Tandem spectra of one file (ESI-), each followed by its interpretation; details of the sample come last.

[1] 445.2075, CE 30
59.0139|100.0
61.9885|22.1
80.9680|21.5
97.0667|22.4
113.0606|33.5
The ion is C21H33O10-. Retention time: 18.5 min.
Annotated peaks: 59.0139: C2H3O2- | 97.0667: C6H9O- | 113.0606: C6H9O2-

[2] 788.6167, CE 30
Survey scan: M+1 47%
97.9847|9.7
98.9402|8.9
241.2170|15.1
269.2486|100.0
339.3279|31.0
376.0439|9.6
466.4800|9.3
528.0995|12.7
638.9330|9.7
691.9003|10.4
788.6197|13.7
Lipid PE 39:0 (C44H88NO8P, [M-H]-); chains and positions are not fixed. Retention time: 18.5 min.
Annotated peaks: 241.2170: C15H29O2- | 269.2486: C17H33O2- | 339.3279: C22H43O2- | 788.6197: C44H87NO8P- precursor

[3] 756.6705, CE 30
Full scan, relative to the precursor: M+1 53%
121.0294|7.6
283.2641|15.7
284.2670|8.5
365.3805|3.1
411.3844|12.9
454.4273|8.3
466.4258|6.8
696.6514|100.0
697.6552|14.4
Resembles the [M+CH3COO]- spectrum of Cer 44:1;O4 (m/z 768.6723); the precursor differs by -C. 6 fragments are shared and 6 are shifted. So [M+CH3COO]- of C43H87NO5. Treat the relationship as a lead only. Retention time: 18.6 min.
Annotated peaks: 411.3844: C26H51O3- | 454.4273: C28H56NO3- | 466.4258: C29H56NO3- | 696.6514: C43H86NO5- loss of C2H4O2

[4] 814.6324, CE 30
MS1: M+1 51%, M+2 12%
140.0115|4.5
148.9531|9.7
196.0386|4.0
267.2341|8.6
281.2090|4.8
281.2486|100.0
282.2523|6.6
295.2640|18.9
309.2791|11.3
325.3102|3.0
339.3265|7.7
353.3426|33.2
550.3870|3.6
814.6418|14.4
Head-group and chain ions give phosphatidylethanolamine: PE 18:1_23:0, C46H90NO8P, [M-H]-. Chain lengths come from the fragments; sn-positions and double-bond positions are open. Retention time: 18.6 min.
Annotated peaks: 140.0115: C2H7NO4P- | 281.2486: C18H33O2- | 295.2640: C19H35O2- | 309.2791: C20H37O2- | 339.3265: C22H43O2- | 353.3426: C23H45O2- | 814.6418: C46H89NO8P- precursor

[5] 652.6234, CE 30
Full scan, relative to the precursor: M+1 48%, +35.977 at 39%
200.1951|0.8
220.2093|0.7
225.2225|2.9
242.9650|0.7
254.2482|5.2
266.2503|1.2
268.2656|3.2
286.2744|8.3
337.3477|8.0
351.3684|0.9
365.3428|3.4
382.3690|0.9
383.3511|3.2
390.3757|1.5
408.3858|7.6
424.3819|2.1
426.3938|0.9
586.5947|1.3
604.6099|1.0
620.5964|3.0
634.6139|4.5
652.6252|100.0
Likely formula C41H83NO4 ([M-H]-, ion C41H82NO4-). Class: Sphingolipids. Retention time: 18.7 min.
Annotated peaks: 225.2225: C15H29O- | 254.2482: C16H32NO- | 268.2656: C17H34NO- | 286.2744: C17H36NO2- | 337.3477: C23H45O- | 365.3428: C24H45O2- | 382.3690: C24H48NO2- | 408.3858: C26H50NO2- | 586.5947: C40H76NO- loss of CH6O3 | 634.6139: C41H80NO3- loss of H2O | 652.6252: C41H82NO4- precursor

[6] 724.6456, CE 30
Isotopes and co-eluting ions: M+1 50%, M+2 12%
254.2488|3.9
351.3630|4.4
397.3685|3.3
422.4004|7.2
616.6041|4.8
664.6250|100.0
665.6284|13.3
The ion is C44H86NO6-. Class: Sphingolipids. Retention time: 18.7 min.
Annotated peaks: 351.3630: C24H47O- | 422.4004: C27H52NO2- | 616.6041: C41H78NO2- loss of C3H8O4 | 664.6250: C42H82NO4- loss of C2H4O2

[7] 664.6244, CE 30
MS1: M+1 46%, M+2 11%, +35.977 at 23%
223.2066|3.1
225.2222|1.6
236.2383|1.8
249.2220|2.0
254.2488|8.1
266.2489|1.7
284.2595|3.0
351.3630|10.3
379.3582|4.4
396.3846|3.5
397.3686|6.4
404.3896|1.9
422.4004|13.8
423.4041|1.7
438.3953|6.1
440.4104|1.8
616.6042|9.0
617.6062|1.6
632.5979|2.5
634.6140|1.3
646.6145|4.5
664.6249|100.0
The ion is C42H82NO4-. Retention time: 18.7 min.
Annotated peaks: 223.2066: C15H27O- | 225.2222: C15H29O- | 236.2383: C16H30N- | 249.2220: C17H29O- | 254.2488: C16H32NO- | 266.2489: C17H32NO- | 284.2595: C17H34NO2- | 351.3630: C24H47O- | 379.3582: C25H47O2- | 396.3846: C25H50NO2- | 397.3686: C25H49O3- | 404.3896: C27H50NO- | 422.4004: C27H52NO2- | 438.3953: C27H52NO3- | 440.4104: C27H54NO3- | 616.6042: C41H78NO2- loss of CH4O2 | 632.5979: C41H78NO3- loss of CH4O | 634.6140: C41H80NO3- loss of CH2O | 646.6145: C42H80NO3- loss of H2O | 664.6249: C42H82NO4- precursor

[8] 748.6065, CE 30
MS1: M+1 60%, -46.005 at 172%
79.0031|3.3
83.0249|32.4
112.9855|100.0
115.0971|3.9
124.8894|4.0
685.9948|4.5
The ion is C43H81F3NO5-. Another ion of the same compound would help confirm this. Retention time: 18.7 min.
Annotated peaks: 112.9855: C2F3O2-

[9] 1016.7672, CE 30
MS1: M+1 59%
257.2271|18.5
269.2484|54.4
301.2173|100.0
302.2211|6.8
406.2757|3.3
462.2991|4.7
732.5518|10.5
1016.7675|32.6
Likely formula C60H108NO9P ([M-H]-, ion C60H107NO9P-). Class: Glycerophospholipids. Retention time: 19.0 min.
Structure candidates for C60H108NO9P [M-H]-, most likely first: CCC=CCC=CCC=CCC=CCC=CCCCC(=O)OC(COC(=O)CCCCCCCCCCCCCCCC)COP(=O)(O)OCCNC(=O)CCCCCCCCCCCCCCCCC: 0.50 | CCC=CCC=CCC=CCC=CCC=CCCCC(=O)OCC(COP(=O)(O)OCCNC(=O)CCCCCCCCCCCCCCCCC)OC(=O)CCCCCCCCCCCCCCCC: 0.15 | none of these: 0.35
Annotated peaks: 257.2271: C19H29- | 269.2484: C17H33O2- | 301.2173: C20H29O2- | 462.2991: C23H45NO6P- | 1016.7675: C60H107NO9P- precursor

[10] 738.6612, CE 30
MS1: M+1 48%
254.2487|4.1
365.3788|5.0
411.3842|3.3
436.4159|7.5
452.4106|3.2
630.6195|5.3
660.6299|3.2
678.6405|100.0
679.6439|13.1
The ion is C45H88NO6-. Class: Sphingolipids. Retention time: 19.2 min.
Annotated peaks: 254.2487: C16H32NO- | 365.3788: C25H49O- | 436.4159: C28H54NO2- | 630.6195: C42H80NO2- loss of C3H8O4 | 678.6405: C43H84NO4- loss of C2H4O2

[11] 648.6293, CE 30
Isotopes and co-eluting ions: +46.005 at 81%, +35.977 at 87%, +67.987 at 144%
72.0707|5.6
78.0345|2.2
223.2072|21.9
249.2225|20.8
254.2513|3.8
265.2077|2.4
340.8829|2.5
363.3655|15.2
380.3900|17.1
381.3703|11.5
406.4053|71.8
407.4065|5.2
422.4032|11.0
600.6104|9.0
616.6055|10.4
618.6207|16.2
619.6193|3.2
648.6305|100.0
Lipid Cer 42:1;O2 (C42H83NO3, [M-H]-); chains and positions are not fixed. Retention time: 19.2 min.
Annotated peaks: 223.2072: C15H27O- | 249.2225: C17H29O- | 380.3900: C25H50NO- | 406.4053: C27H52NO- | 600.6104: C41H78NO- loss of CH4O2 | 616.6055: C41H78NO2- loss of CH4O | 618.6207: C41H80NO2- loss of CH2O | 648.6305: C42H82NO3- precursor

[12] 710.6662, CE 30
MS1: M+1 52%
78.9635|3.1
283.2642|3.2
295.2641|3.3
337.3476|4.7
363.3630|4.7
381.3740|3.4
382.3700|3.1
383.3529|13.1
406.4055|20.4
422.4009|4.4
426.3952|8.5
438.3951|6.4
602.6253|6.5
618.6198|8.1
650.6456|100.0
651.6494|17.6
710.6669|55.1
The ion is C44H88NO5-. Retention time: 19.3 min.
Annotated peaks: 337.3476: C23H45O- | 363.3630: C25H47O- | 383.3529: C24H47O3- | 406.4055: C27H52NO- | 422.4009: C27H52NO2- | 426.3952: C26H52NO3- | 438.3951: C27H52NO3- | 602.6253: C41H80NO- loss of C3H8O4 | 618.6198: C41H80NO2- loss of C3H8O3 | 650.6456: C42H84NO3- loss of C2H4O2 | 710.6669: C44H88NO5- precursor

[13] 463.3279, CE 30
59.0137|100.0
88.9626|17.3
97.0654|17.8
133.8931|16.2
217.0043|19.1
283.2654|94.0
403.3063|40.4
The ion is C24H47O8-. Another ion of the same compound would help confirm this. Retention time: 19.4 min.
Annotated peaks: 59.0137: C2H3O2- | 97.0654: C6H9O- | 403.3063: C22H43O6- loss of C2H4O2

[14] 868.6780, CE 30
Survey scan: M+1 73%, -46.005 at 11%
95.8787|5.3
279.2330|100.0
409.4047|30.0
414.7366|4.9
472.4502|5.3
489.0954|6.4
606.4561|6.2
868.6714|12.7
The ion is C50H95NO8P-. Class: Glycerophospholipids. Retention time: 19.5 min.
Annotated peaks: 279.2330: C18H31O2- | 409.4047: C27H53O2- | 868.6714: C50H95NO8P- precursor

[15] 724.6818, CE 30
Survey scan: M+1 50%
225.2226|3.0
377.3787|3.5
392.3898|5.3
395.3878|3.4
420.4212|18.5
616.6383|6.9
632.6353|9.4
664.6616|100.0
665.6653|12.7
The ion is C45H90NO5-. Class: Sphingolipids. Retention time: 19.8 min.
Annotated peaks: 392.3898: C26H50NO- | 420.4212: C28H54NO- | 632.6353: C42H82NO2- loss of C3H8O3 | 664.6616: C43H86NO3- loss of C2H4O2

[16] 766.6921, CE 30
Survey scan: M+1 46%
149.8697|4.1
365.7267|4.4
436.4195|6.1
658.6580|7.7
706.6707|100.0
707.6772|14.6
The ion is C47H92NO6-. Retention time: 19.8 min.
Annotated peaks: 706.6707: C45H88NO4- loss of C2H4O2

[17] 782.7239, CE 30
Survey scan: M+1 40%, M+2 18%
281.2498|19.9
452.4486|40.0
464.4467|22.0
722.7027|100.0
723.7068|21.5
Lipid Cer 46:0;O3 (C46H93NO4, [M+CH3COO]-); chains and positions are not fixed. Retention time: 20.0 min.
Annotated peaks: 452.4486: C29H58NO2- | 464.4467: C30H58NO2- | 722.7027: C46H92NO4- loss of C2H4O2

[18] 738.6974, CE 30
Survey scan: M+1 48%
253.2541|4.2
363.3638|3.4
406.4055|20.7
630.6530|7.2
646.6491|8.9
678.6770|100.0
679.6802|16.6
The ion is C46H92NO5-. Class: Sphingolipids. Retention time: 20.0 min.
Annotated peaks: 253.2541: C17H33O- | 406.4055: C27H52NO- | 646.6491: C43H84NO2- loss of C3H8O3 | 678.6770: C44H88NO3- loss of C2H4O2

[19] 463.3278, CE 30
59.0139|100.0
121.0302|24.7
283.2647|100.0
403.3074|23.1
The ion is C24H47O8-. Another ion of the same compound would help confirm this. Retention time: 20.0 min.
Annotated peaks: 59.0139: C2H3O2- | 121.0302: C7H5O2- | 283.2647: C18H35O2- loss of C6H12O6 | 403.3074: C22H43O6- loss of C2H4O2

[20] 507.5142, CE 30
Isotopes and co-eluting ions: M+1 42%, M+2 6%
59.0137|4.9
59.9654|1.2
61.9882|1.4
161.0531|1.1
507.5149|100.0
The ion is C34H67O2-. Retention time: 20.1 min.
Annotated peaks: 59.0137: C2H3O2- | 507.5149: C34H67O2- precursor

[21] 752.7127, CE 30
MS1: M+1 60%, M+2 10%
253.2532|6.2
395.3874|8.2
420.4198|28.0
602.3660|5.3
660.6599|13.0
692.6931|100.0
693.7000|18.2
Likely formula C45H91NO3 ([M+CH3COO]-, ion C47H94NO5-). Retention time: 20.3 min.
Annotated peaks: 253.2532: C17H33O- | 692.6931: C45H90NO3- loss of C2H4O2

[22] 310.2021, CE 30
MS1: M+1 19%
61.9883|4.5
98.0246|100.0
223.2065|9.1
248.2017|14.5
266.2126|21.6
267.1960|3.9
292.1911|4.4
Likely formula C17H29NO4 ([M-H]-, ion C17H28NO4-). Retention time: 21.6 min.
Annotated peaks: 98.0246: C4H4NO2- | 223.2065: C15H27O- loss of C2HNO3 | 248.2017: C16H26NO- loss of CH2O3 | 266.2126: C16H28NO2- loss of CO2 | 292.1911: C17H26NO3- loss of H2O

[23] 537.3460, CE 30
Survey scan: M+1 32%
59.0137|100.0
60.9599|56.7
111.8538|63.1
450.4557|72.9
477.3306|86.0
Unknown. Retention time: 22.8 min.

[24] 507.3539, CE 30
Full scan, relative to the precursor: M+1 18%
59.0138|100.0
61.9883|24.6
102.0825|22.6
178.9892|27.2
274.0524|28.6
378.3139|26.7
No annotation. Retention time: 26.3 min.

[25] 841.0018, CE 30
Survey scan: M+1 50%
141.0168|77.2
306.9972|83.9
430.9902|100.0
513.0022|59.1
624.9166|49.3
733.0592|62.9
Unknown. Retention time: 26.4 min.

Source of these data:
Mass spectrometer: Thermo Orbitrap ID-X Tribrid
This injection: method: negative mode lipidomics, C18; run type: pooled QC; chromatography: Reversed phase; Thermo Accucore Vanquish C18+ UHPLC (100 x 2.1mm, 1.5um); material: Worms
Title: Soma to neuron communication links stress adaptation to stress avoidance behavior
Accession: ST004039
